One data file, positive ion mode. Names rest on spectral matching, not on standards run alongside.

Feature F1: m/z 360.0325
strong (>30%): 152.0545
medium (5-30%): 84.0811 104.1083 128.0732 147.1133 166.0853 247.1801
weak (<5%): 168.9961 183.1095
No annotation. Retention 1.8 min.

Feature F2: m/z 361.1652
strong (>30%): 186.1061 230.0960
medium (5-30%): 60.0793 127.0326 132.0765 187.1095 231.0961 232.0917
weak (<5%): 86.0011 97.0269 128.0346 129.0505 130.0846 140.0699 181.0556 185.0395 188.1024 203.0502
Unassigned. Retention 1.4 min.

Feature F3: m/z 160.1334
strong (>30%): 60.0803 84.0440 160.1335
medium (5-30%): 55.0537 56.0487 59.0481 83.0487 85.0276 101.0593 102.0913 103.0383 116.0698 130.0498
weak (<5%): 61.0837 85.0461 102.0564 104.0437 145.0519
The ion is C8H18NO2+. Retention 1.6 min.
Peak assignments: 55.0537 C4H7+; 56.0487 C3H6N+; 59.0481 C3H7O+; 60.0803 C3H10N+; 83.0487 C5H7O+; 84.0440 C4H6NO+; 85.0276 C4H5O2+; 101.0593 C5H9O2+; 102.0913 C5H12NO+; 116.0698 C5H10NO2+; 160.1335 C8H18NO2+ precursor

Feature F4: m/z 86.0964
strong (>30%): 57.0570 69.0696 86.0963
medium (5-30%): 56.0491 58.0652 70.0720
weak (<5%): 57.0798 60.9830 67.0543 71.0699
The ion is C5H12N+. Retention 2.4 min.
Peak assignments: 56.0491 C3H6N+; 58.0652 C3H8N+; 69.0696 C5H9+; 86.0963 C5H12N+ precursor

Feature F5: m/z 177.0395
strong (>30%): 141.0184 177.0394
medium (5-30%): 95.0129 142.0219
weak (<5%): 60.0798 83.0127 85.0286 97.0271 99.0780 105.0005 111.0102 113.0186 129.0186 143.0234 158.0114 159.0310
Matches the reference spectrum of Ascorbic acid. Formula C6H8O6, ion [M+H]+, structure O=C1OC(C(O)CO)C(O)=C1O. Alternative with the same formula: OCC(O)c1oc(O)c(O)c1O. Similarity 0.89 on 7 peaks. Retention 1.5 min.
Peak assignments: 85.0286 C4H5O2+; 95.0129 C5H3O2+; 129.0186 C5H5O4+; 141.0184 C6H5O4+; 177.0394 C6H9O6+ precursor

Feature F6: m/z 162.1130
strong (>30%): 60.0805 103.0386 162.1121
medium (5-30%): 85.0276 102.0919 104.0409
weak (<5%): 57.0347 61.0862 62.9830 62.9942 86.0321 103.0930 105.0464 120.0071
The ion is C7H16NO3+. Retention 1.3 min.
Peak assignments: 60.0805 C3H10N+; 85.0276 C4H5O2+; 102.0919 C5H12NO+; 103.0386 C4H7O3+; 162.1121 C7H16NO3+ precursor

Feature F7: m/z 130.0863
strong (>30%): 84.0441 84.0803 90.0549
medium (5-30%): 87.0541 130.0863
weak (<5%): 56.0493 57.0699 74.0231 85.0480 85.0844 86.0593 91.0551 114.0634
The ion is C6H12NO2+. Class: Carboxylic acids and derivatives. Retention 1.6 min.
Peak assignments: 56.0493 C3H6N+; 84.0441 C4H6NO+; 84.0803 C5H10N+; 90.0549 C3H8NO2+; 130.0863 C6H12NO2+ precursor

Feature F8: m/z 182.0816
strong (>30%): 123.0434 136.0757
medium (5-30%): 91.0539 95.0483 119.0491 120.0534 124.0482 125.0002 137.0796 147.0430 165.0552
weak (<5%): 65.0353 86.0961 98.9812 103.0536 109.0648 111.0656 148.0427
C9H11NO3, seen as [M+H]+. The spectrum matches Tyrosine, NC(Cc1ccc(O)cc1)C(=O)O (MSI level 2). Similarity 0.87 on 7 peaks. Retention 2.4 min.
Peak assignments: 91.0539 C7H7+; 95.0483 C6H7O+; 119.0491 C8H7O+; 123.0434 C7H7O2+; 136.0757 C8H10NO+; 147.0430 C9H7O2+; 165.0552 C9H9O3+

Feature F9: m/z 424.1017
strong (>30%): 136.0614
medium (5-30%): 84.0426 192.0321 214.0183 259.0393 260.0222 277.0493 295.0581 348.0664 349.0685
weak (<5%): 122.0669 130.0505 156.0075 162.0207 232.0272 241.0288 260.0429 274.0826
Not annotated. Retention 1.7 min.

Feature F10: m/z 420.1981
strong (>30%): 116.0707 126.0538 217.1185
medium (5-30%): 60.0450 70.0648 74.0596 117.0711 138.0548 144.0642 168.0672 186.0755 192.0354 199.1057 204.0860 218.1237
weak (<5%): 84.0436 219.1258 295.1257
Ion C17H30N3O9+, likely [M+H]+ of C17H29N3O9; structure open. Retention 2.3 min.
Candidates for C17H29N3O9 [M+H]+, with the chance of each: CC(=O)NC1C(OC(C)C(N)C(=O)N2CCCC2C(=O)O)OC(CO)C(O)C1O (in silico): 0.20; none of these: 0.80
Peak assignments: 60.0450 C2H6NO+; 70.0648 C4H8N+; 74.0596 C3H8NO+; 84.0436 C4H6NO+; 116.0707 C5H10NO2+; 138.0548 C7H8NO2+; 168.0672 C11H8N2+•; 186.0755 C8H12NO4+; 204.0860 C8H14NO5+; 217.1185 C9H17N2O4+

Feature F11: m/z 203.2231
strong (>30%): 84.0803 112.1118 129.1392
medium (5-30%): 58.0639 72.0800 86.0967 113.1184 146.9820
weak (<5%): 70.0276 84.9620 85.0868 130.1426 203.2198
Spermine, C10H26N4, [M+H]+, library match (level 2). SMILES NCCCNCCCCNCCCN. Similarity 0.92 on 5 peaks. Retention 1.4 min.
Peak assignments: 72.0800 C4H10N+; 84.0803 C5H10N+; 129.1392 C7H17N2+ from *CCCCNCCCN

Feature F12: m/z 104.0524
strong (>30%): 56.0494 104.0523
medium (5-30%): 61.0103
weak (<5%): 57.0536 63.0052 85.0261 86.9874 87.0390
Ion C4H10NS+, likely [M+H]+ of C4H9NS; structure open. Retention 1.9 min.
Candidates for C4H9NS [M+H]+, with the chance of each: CSCCC=N (in silico): 0.17; 1-(methylsulfanylmethyl)aziridine, CSCN1CC1: 0.10; N-(methylsulfanylmethyl)ethenamine, C=CNCSC: 0.05; none of these: 0.68
Peak assignments: 56.0494 C3H6N+; 61.0103 C2H5S+; 104.0523 C4H10NS+ precursor

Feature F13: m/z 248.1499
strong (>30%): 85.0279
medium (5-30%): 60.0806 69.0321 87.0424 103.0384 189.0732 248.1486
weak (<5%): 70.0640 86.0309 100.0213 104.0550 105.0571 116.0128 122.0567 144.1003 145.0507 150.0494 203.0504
[M+H]+ of CAR 4:0;O, C11H21NO5; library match, given at the level the spectrum supports. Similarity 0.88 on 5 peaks. Retention 2.2 min.
Peak assignments: 60.0806 C3H10N+; 85.0279 C4H5O2+; 103.0384 C4H7O3+; 248.1486 C11H22NO5+ precursor

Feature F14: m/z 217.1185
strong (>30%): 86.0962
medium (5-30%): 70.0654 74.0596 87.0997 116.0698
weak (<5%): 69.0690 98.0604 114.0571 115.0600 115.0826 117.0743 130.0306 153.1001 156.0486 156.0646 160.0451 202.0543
Ion C9H17N2O4+, likely [M+H]+ of C9H16N2O4; structure open. Retention 2.3 min.
Candidates for C9H16N2O4 [M+H]+, with the chance of each: H-thr-pro-oh, CC(O)C(N)C(=O)N1CCCC1C(=O)O: 0.39; none of these: 0.61
Peak assignments: 69.0690 C5H9+; 70.0654 C4H8N+; 74.0596 C3H8NO+; 86.0962 C5H12N+; 116.0698 C5H10NO2+

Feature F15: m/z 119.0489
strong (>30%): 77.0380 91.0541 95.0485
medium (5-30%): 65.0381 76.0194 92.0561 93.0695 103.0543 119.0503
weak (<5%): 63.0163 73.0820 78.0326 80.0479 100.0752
The ion is C8H7O+. Possibly formed in the source. Retention 2.4 min.
Peak assignments: 65.0381 C5H5+; 77.0380 C6H5+; 91.0541 C7H7+; 119.0503 C8H7O+ precursor

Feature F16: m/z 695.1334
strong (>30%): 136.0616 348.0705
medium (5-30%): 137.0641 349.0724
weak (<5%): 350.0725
The ion is C20H29N10O14P2+. Retention 1.9 min.
Peak assignments: 136.0616 C5H6N5+

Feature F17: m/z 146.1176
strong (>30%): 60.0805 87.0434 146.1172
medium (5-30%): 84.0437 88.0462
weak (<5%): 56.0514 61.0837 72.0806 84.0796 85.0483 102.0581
The ion is C7H16NO2+. Retention 1.4 min.
Peak assignments: 60.0805 C3H10N+; 84.0437 C4H6NO+; 87.0434 C4H7O2+; 146.1172 C7H16NO2+ precursor

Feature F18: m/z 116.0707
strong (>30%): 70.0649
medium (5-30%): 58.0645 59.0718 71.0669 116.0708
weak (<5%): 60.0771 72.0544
The ion is C5H10NO2+. Possibly formed in the source. Retention 1.4 min.
Peak assignments: 58.0645 C3H8N+; 70.0649 C4H8N+; 116.0708 C5H10NO2+ precursor

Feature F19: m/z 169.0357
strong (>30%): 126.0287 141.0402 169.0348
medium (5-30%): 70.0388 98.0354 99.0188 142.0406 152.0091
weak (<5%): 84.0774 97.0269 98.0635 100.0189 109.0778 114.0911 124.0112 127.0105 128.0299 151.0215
Putatively Uric acid (C5H4N4O3, [M+H]+): O=c1[nH]c(=O)c2[nH]c(=O)[nH]c2[nH]1. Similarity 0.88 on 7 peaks. Retention 2.1 min.
Peak assignments: 98.0354 C3H4N3O+; 99.0188 C3H3N2O2+; 141.0402 C4H5N4O2+; 169.0348 C5H5N4O3+ precursor

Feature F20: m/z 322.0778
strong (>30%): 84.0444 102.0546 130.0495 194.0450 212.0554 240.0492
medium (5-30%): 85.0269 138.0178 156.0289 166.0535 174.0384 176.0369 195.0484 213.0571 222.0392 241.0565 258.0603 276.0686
Ion C11H16NO10+, likely [M+H]+ of C11H15NO10; structure open. Retention 2.8 min.
Candidates for C11H15NO10 [M+H]+, with the chance of each: O=C(O)CCC(NC(=O)CC(O)(CC(=O)O)C(=O)O)C(=O)O: 0.30; O=C(O)CCC(NC(=O)C(O)(CC(=O)O)CC(=O)O)C(=O)O: 0.23; NC(CCC(=O)O)C(=O)OC(CC(=O)O)(CC(=O)O)C(=O)O: 0.05; none of these: 0.42
Peak assignments: 84.0444 C4H6NO+; 102.0546 C4H8NO2+; 130.0495 C5H8NO3+; 138.0178 C6H4NO3+; 156.0289 C6H6NO4+; 194.0450 C9H8NO4+; 212.0554 C9H10NO5+; 222.0392 C10H8NO5+; 240.0492 C10H10NO6+; 258.0603 C10H12NO7+

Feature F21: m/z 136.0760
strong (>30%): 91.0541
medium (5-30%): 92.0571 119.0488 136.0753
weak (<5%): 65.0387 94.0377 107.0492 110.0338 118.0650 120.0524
The ion is C8H10NO+. Possibly formed in the source. Retention 2.4 min.
Peak assignments: 91.0541 C7H7+; 119.0488 C8H7O+; 136.0753 C8H10NO+ precursor

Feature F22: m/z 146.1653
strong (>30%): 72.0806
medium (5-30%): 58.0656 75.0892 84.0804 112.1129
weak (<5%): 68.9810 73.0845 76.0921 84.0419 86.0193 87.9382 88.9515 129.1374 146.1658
[M+H]+, C7H19N3, NCCCCNCCCN, spermidine [level 2] A positional isomer or stereoisomer could give the same spectrum. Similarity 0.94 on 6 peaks. Retention 0.9 min.
Peak assignments: 58.0656 C3H8N+; 72.0806 C4H10N+ from *CCCCN; 146.1658 C7H20N3+ precursor

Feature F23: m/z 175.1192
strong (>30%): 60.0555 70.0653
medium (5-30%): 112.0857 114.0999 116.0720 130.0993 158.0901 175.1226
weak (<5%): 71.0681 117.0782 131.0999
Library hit: Arginine; C6H14N4O2; [M+H]+; N=C(N)NCCCC(N)C(=O)O. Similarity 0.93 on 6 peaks. Retention 1.3 min.
Peak assignments: 70.0653 C4H8N+

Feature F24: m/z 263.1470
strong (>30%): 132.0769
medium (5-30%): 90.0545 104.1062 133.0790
The ion is C8H19N6O4+. Retention 1.4 min.
Peak assignments: 90.0545 C3H8NO2+; 104.1062 C5H14NO+; 132.0769 C4H10N3O2+

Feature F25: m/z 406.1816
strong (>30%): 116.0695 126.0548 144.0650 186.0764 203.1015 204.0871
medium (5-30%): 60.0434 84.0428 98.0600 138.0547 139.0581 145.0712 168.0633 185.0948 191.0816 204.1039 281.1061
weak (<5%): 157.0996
Ion C16H28N3O9+, likely [M+H]+ of C16H27N3O9; structure open. Retention 2.0 min.
Candidates for C16H27N3O9 [M+H]+, with the chance of each: CC(=O)NC1C(OCC(N)C(=O)N2CCCC2C(=O)O)OC(CO)C(O)C1O (in silico): 0.21; none of these: 0.79
Peak assignments: 60.0434 C2H6NO+; 98.0600 C5H8NO+; 126.0548 C6H8NO2+; 138.0547 C7H8NO2+; 144.0650 C6H10NO3+; 186.0764 C8H12NO4+; 191.0816 C10H11N2O2+; 203.1015 C8H15N2O4+; 204.0871 C8H14NO5+

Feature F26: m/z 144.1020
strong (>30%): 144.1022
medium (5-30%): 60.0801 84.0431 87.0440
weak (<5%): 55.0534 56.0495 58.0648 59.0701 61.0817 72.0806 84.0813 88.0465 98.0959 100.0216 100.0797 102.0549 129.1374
The ion is C7H14NO2+. Retention 1.4 min.
Peak assignments: 55.0534 C4H7+; 58.0648 C3H8N+; 60.0801 C3H10N+; 72.0806 C4H10N+; 84.0813 C5H10N+; 87.0440 C4H7O2+; 144.1022 C7H14NO2+ precursor

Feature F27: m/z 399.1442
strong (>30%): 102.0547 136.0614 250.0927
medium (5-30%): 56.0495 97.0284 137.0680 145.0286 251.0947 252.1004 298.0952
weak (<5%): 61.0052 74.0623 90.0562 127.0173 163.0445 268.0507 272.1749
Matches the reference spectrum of S-adenosyl-L-methionine. Formula C15H23N6O5S, ion [M]+, structure C[S+](CCC(N)C(=O)O)CC1OC(n2cnc3c(N)ncnc32)C(O)C1O. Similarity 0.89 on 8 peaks. Retention 1.4 min.
Peak assignments: 56.0495 C3H6N+; 97.0284 C5H5O2+; 102.0547 C4H8NO2+ from *CCC(N)C(=O)O; 136.0614 C5H6N5+ protonated adenine; 250.0927 C10H12N5O3+ from *CC1OC(n2cnc3c(N)ncnc32)C(O)C1O

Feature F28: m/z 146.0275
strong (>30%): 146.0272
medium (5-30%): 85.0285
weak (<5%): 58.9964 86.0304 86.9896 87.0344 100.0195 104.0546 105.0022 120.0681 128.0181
The ion is C5H8NO2S+. Retention 1.9 min.
Peak assignments: 85.0285 C4H5O2+; 86.9896 C3H3OS+; 146.0272 C5H8NO2S+ precursor

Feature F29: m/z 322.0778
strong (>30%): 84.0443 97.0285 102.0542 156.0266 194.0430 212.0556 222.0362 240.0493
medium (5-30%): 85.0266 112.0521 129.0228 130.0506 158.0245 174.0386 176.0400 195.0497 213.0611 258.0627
Ion C11H16NO10+, likely [M+H]+ of C11H15NO10; structure open. Class: Carboxylic acids and derivatives. Retention 1.8 min.
Candidates for C11H15NO10 [M+H]+, with the chance of each: O=C(O)CCC(NC(=O)CC(O)(CC(=O)O)C(=O)O)C(=O)O: 0.18; O=C(O)CCC(NC(=O)C(O)(CC(=O)O)CC(=O)O)C(=O)O: 0.09; NC(CCC(=O)O)C(=O)OC(CC(=O)O)(CC(=O)O)C(=O)O: 0.07; none of these: 0.66
Peak assignments: 84.0443 C4H6NO+; 97.0285 C5H5O2+; 102.0542 C4H8NO2+; 130.0506 C5H8NO3+; 174.0386 C6H8NO5+; 195.0497 C6H11O7+; 212.0556 C9H10NO5+; 240.0493 C10H10NO6+

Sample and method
Acquired on: 6545 Q-TOF LC/MS
Run details: run type: pooled QC
Dataset: Metabolomics Workbench ST001610 - GNPS Control (DMSO 0.1%; v/v) and 10 uM DRB18 treated A549 lung cancer cells in vitro for 48 hours
Tags: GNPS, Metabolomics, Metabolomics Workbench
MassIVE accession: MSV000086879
